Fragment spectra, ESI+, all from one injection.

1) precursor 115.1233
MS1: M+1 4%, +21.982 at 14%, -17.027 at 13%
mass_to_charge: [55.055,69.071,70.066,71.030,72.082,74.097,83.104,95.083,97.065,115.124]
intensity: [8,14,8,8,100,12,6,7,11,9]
ann: ["C4H7+ loss of C2H8N2","C5H9+ loss of CH6N2","C4H8N+ loss of C2H7N",null,"C4H10N+ loss of C2H5N","C4H12N+ loss of C2H3N",null,null,null,"C6H15N2+ precursor"]
Result: Ion formula C6H15N2+; adduct and structure open. Estimated probability 1.00. Retention time: 13.2 min. Energy setting: 35.
Candidates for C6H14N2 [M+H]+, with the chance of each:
2,4-dimethyl-1,3-diazinane, CC1CCNC(C)N1 6%
N'-ethenylbutane-1,4-diamine, C=CNCCCCN 5%
none of these 89%

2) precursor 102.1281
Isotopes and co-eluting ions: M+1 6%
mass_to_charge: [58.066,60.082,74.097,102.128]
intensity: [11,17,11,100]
ann: ["C3H8N+ loss of C3H8","C3H10N+ loss of C3H6","C4H12N+ loss of C2H4","C6H16N+ precursor"]
Result: Ion formula C6H16N+; adduct and structure open. Class: Organonitrogen compounds. Estimated probability 1.00. Retention time: 13.3 min. Energy setting: 35.

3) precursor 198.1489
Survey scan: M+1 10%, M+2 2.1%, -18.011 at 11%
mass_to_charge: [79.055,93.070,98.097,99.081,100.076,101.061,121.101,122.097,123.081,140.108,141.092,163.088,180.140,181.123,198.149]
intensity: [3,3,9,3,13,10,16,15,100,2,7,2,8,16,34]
ann: [null,null,"C6H12N+",null,"C5H10NO+ loss of C6H10O","C5H9O2+ loss of C6H11N","C9H13+ loss of C2H7NO2","C8H12N+ loss of C3H8O2","C8H11O+ loss of C3H9NO",null,"C8H13O2+ loss of C3H7N",null,"C11H18NO+ loss of H2O","C11H17O2+ loss of NH3","C11H20NO2+ precursor"]
Result: Ion formula C11H20NO2+; adduct and structure open. Estimated probability 1.00. Retention time: 13.3 min. Energy setting: 35.

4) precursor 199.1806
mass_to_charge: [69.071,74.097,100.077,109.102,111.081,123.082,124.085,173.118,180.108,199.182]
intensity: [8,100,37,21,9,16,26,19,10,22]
ann: ["C5H9+","C4H12N+","C5H10NO+ loss of C6H13N","C8H13+ loss of C3H10N2O","C7H11O+ loss of C4H12N2",null,null,null,null,"C11H23N2O+ precursor"]
Result: Ion formula C11H23N2O+; adduct and structure open. This ion alone may not settle the call. Estimated probability 0.94. Retention time: 13.4 min. Energy setting: 35.

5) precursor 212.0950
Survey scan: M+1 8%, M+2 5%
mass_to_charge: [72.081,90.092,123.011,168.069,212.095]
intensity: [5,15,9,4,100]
ann: ["C4H10N+","C4H12NO+","C3H7O3S+ loss of C4H11NO","C5H14NO3S+ loss of C2H4O","C7H18NO4S+ precursor"]
Result: Ion formula C7H18NO4S+; adduct and structure open. Class: Organic sulfonic acids and derivatives. Estimated probability 1.00. Retention time: 13.5 min. Energy setting: 35.
Candidates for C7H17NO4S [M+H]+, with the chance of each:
C[N+](C)(CCO)CCCS(=O)(=O)[O-] 30%
none of these 70%

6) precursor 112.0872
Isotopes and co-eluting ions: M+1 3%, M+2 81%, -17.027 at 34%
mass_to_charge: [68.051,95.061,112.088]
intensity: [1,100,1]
ann: [null,"C5H7N2+ loss of NH3","C5H10N3+ precursor"]
Result: Histamine, NCCc1c[nH]cn1 or a close isomer (C5H9N3, [M+H]+). Class: Organonitrogen compounds. Estimated probability 0.93. Retention time: 13.6 min. Energy setting: 35.
Candidates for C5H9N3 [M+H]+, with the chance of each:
Histamine, NCCc1c[nH]cn1 48%
none of these 52%

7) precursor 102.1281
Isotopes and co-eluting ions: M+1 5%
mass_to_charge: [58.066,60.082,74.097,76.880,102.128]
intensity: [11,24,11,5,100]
ann: ["C3H8N+ loss of C3H8","C3H10N+ loss of C3H6","C4H12N+ loss of C2H4",null,"C6H16N+ precursor"]
Result: Ion formula C6H16N+; adduct and structure open. Class: Organonitrogen compounds. Estimated probability 1.00. Retention time: 13.6 min. Energy setting: 35.

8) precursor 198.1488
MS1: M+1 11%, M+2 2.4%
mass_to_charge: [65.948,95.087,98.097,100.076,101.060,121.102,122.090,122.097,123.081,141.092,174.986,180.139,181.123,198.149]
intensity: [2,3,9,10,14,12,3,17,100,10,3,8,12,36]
ann: [null,null,"C6H12N+","C5H10NO+ loss of C6H10O","C5H9O2+ loss of C6H11N","C9H13+ loss of C2H7NO2",null,"C8H12N+ loss of C3H8O2","C8H11O+ loss of C3H9NO","C8H13O2+ loss of C3H7N",null,"C11H18NO+ loss of H2O","C11H17O2+ loss of NH3","C11H20NO2+ precursor"]
Result: Ion formula C11H20NO2+; adduct and structure open. Estimated probability 1.00. Retention time: 13.7 min. Energy setting: 35.

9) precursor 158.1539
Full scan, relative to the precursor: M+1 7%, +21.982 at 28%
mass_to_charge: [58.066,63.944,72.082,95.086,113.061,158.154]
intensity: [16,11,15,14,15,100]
ann: ["C3H8N+",null,"C4H10N+ loss of C5H10O","C7H11+ loss of C2H9NO",null,"C9H20NO+ precursor"]
Result: Ion formula C9H20NO+; adduct and structure open. Estimated probability 0.94. Retention time: 13.8 min. Energy setting: 35.
Candidates, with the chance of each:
2,2,6,6-Tetramethyl-4-piperidinol, CC1(C)CC(O)CC(C)(C)N1 as [M+H]+ 14%
1-(1,1-dimethylpiperidin-1-ium-2-yl)ethanol, CC(O)C1CCCC[N+]1(C)C as [M]+ 8%
1-(1,1-dimethylpiperidin-1-ium-4-yl)ethanol, CC(O)C1CC[N+](C)(C)CC1 as [M]+ 3%
none of these 75%

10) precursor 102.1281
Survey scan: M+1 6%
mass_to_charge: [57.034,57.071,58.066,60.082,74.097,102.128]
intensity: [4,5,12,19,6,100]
ann: [null,"C4H9+ loss of C2H7N","C3H8N+ loss of C3H8","C3H10N+ loss of C3H6","C4H12N+ loss of C2H4","C6H16N+ precursor"]
Result: Ion formula C6H16N+; adduct and structure open. Class: Organonitrogen compounds. Estimated probability 0.91. Retention time: 14.0 min. Energy setting: 35.

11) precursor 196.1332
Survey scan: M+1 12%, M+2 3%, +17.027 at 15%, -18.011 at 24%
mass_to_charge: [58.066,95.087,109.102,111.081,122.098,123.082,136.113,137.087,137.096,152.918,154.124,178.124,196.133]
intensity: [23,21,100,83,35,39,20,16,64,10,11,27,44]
ann: ["C3H8N+","C7H11+","C8H13+ loss of C3H5NO2","C7H11O+ loss of C4H7NO","C8H12N+ loss of C3H6O2","C8H11O+ loss of C3H7NO","C9H14N+ loss of C2H4O2",null,"C9H13O+ loss of C2H5NO",null,"C9H16NO+ loss of C2H2O","C11H16NO+ loss of H2O","C11H18NO2+ precursor"]
Result: Ion formula C11H18NO2+; adduct and structure open. Estimated probability 0.98. Retention time: 14.0 min. Energy setting: 35.

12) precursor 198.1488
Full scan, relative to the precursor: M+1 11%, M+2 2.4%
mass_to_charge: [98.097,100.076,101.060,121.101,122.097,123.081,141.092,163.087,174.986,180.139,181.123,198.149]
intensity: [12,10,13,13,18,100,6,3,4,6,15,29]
ann: ["C6H12N+","C5H10NO+ loss of C6H10O","C5H9O2+ loss of C6H11N","C9H13+ loss of C2H7NO2","C8H12N+ loss of C3H8O2","C8H11O+ loss of C3H9NO","C8H13O2+ loss of C3H7N",null,null,"C11H18NO+ loss of H2O","C11H17O2+ loss of NH3","C11H20NO2+ precursor"]
Result: Ion formula C11H20NO2+; adduct and structure open. Estimated probability 1.00. Retention time: 14.1 min. Energy setting: 35.

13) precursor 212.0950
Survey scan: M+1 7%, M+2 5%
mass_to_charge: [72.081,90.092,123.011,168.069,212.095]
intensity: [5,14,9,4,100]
ann: ["C4H10N+","C4H12NO+","C3H7O3S+ loss of C4H11NO","C5H14NO3S+ loss of C2H4O","C7H18NO4S+ precursor"]
Result: Ion formula C7H18NO4S+; adduct and structure open. Class: Organic sulfonic acids and derivatives. Estimated probability 1.00. Retention time: 14.2 min. Energy setting: 35.
Candidates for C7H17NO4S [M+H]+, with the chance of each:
C[N+](C)(CCO)CCCS(=O)(=O)[O-] 30%
none of these 70%

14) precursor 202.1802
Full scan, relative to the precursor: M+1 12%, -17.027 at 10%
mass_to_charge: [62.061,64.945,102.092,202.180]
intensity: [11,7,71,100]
ann: ["C2H8NO+",null,"C5H12NO+","C11H24NO2+ precursor"]
Result: Ion formula C11H24NO2+; adduct and structure open. Estimated probability 1.00. Retention time: 14.2 min. Energy setting: 35.

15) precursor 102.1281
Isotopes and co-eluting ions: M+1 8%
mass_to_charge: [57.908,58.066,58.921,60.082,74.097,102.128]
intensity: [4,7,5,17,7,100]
ann: [null,"C3H8N+ loss of C3H8",null,"C3H10N+ loss of C3H6","C4H12N+ loss of C2H4","C6H16N+ precursor"]
Result: Ion formula C6H16N+; adduct and structure open. Class: Organonitrogen compounds. Estimated probability 1.00. Retention time: 14.3 min. Energy setting: 35.

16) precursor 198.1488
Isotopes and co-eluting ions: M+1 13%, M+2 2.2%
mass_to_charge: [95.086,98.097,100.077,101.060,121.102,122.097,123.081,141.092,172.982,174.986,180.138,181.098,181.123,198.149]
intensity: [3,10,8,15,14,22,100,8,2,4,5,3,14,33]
ann: [null,"C6H12N+","C5H10NO+ loss of C6H10O","C5H9O2+ loss of C6H11N","C9H13+ loss of C2H7NO2","C8H12N+ loss of C3H8O2","C8H11O+ loss of C3H9NO","C8H13O2+ loss of C3H7N",null,null,"C11H18NO+ loss of H2O",null,"C11H17O2+ loss of NH3","C11H20NO2+ precursor"]
Result: Ion formula C11H20NO2+; adduct and structure open. Estimated probability 1.00. Retention time: 14.4 min. Energy setting: 35.

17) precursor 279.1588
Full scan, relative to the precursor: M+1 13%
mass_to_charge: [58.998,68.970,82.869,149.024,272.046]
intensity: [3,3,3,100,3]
ann: [null,null,null,"C8H5O3+",null]
Result: Ion formula C16H23O4+; adduct and structure open. Class: Benzene and substituted derivatives. Estimated probability 0.92. Retention time: 14.5 min. Energy setting: 35.
Candidates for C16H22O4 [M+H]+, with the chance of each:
Dibutyl phthalate, CCCCOC(=O)c1ccccc1C(=O)OCCCC 30%
Diisobutyl phthalate, CC(C)COC(=O)c1ccccc1C(=O)OCC(C)C 7%
Octyl hydrogen phthalate, CCCCCCCCOC(=O)c1ccccc1C(=O)O 5%
none of these 58%

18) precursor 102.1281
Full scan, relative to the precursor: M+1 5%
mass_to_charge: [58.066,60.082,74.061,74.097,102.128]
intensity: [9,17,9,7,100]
ann: ["C3H8N+ loss of C3H8","C3H10N+ loss of C3H6",null,"C4H12N+ loss of C2H4","C6H16N+ precursor"]
Result: Ion formula C6H16N+; adduct and structure open. Class: Organonitrogen compounds. Estimated probability 1.00. Retention time: 14.7 min. Energy setting: 35.

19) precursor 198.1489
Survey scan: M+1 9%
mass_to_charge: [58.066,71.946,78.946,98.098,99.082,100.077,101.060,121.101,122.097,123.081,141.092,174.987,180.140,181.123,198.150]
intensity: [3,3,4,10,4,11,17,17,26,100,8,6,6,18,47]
ann: [null,null,null,"C6H12N+",null,"C5H10NO+ loss of C6H10O","C5H9O2+ loss of C6H11N","C9H13+ loss of C2H7NO2","C8H12N+ loss of C3H8O2","C8H11O+ loss of C3H9NO","C8H13O2+ loss of C3H7N",null,"C11H18NO+ loss of H2O","C11H17O2+ loss of NH3","C11H20NO2+ precursor"]
Result: Ion formula C11H20NO2+; adduct and structure open. Estimated probability 1.00. Retention time: 14.8 min. Energy setting: 35.

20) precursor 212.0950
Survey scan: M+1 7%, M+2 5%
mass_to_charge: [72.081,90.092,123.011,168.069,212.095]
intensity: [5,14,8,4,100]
ann: ["C4H10N+","C4H12NO+","C3H7O3S+ loss of C4H11NO","C5H14NO3S+ loss of C2H4O","C7H18NO4S+ precursor"]
Result: Ion formula C7H18NO4S+; adduct and structure open. Class: Organic sulfonic acids and derivatives. Estimated probability 1.00. Retention time: 14.9 min. Energy setting: 35.
Candidates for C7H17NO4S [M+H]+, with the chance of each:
C[N+](C)(CCO)CCCS(=O)(=O)[O-] 30%
none of these 70%

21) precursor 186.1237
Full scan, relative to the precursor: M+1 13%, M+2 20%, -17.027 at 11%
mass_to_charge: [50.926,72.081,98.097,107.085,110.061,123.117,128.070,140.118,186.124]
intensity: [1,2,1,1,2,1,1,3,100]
ann: [null,"C4H10N+","C6H12N+ loss of C2H4N2O2",null,"C6H8NO+ loss of C2H8N2O",null,"C6H10NO2+ loss of C2H6N2","C7H14N3+ loss of CH2O2","C8H16N3O2+ precursor"]
Result: Ion formula C8H16N3O2+; adduct and structure open. Class: Carboxylic acids and derivatives. Estimated probability 0.93. Retention time: 15.0 min. Energy setting: 35.
Candidates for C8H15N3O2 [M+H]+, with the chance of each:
CC(C)C(NC1=NCCN1)C(=O)O (in silico) 14%
2-(2-amino-5,6-dihydro-4H-pyrimidin-1-yl)butanoic acid, CCC(C(=O)O)N1CCCN=C1N 3%
none of these 83%

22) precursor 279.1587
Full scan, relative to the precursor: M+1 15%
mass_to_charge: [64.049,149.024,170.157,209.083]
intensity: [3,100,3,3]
ann: [null,"C8H5O3+",null,null]
Result: Ion formula C16H23O4+; adduct and structure open. Class: Benzene and substituted derivatives. Estimated probability 0.92. Retention time: 15.0 min. Energy setting: 35.
Candidates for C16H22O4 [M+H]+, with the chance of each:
Dibutyl phthalate, CCCCOC(=O)c1ccccc1C(=O)OCCCC 30%
Diisobutyl phthalate, CC(C)COC(=O)c1ccccc1C(=O)OCC(C)C 7%
Octyl hydrogen phthalate, CCCCCCCCOC(=O)c1ccccc1C(=O)O 5%
none of these 58%

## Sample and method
Organism: Mus musculus
Acquired on: Thermo Q Exactive Orbitrap
Material: primary NK cells from spleen
Treatment: IL-2 and IL-15 stimulation
Study: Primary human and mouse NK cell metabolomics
